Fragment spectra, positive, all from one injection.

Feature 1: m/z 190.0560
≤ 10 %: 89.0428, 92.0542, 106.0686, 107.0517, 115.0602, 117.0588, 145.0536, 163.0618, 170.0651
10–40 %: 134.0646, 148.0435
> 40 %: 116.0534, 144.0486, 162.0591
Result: Main product ions: 162.0591 C6H12NO2S+, 144.0486 C6H10NOS+. Likely formula C7H11NO3S ([M+H]+, ion C7H12NO3S+). Class: Carboxylic acids and derivatives. Elutes at 2.7 min.
Ranked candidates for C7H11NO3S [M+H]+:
  CC(NC1CCSC1=O)C(=O)O, p=13%
  something else, p=87%

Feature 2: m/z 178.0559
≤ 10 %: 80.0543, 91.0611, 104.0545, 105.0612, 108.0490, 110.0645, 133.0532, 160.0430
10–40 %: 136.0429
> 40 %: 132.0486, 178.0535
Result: Assigned ions: 160.0430 C6H10NO2S+, 136.0429 C4H10NO2S+, 132.0486 C5H10NOS+, 104.0545 C4H10NS+. Likely formula C6H11NO3S ([M+H]+, ion C6H12NO3S+). Elutes at 2.9 min.
Ranked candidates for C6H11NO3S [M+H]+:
  N-formyl-l-methionine, CSCCC(NC=O)C(=O)O, p=17%
  something else, p=83%

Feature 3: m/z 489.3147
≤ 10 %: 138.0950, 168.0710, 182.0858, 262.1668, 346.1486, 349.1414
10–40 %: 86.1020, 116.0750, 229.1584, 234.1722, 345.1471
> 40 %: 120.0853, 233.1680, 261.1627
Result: Fragment formulas: 345.1471 C18H21N2O5+, 261.1627 C15H21N2O2+, 233.1680 C14H21N2O+. Likely formula C26H40N4O5 ([M+H]+, ion C26H41N4O5+). Elutes at 4.2 min.

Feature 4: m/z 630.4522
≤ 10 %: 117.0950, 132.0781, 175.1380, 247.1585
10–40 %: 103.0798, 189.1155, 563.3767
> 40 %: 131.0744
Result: Composition C30H64NO12+; not identified further. Elutes at 5.8 min.

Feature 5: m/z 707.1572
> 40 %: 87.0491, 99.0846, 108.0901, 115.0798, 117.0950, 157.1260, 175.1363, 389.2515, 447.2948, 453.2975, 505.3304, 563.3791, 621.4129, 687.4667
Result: C29H36BrF3KN6O4+ fits the precursor and fragments; [M+K]+ of C29H36BrF3N6O4. Structure not assigned. Elutes at 10.4 min.

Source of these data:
Organism: Mus musculus
Mass spectrometer: impact
Latitude and longitude as deposited: 32.84 N, 117.26 W
Material: feces
Time: day 7 post-infection
Health: Chagas disease (infected)
Treatment: Trypanosoma cruzi infection (CL+Luc)
Infection phase: post
Method: LC-MS C18 positive ESI, maXis Impact
Extract: 50% methanol
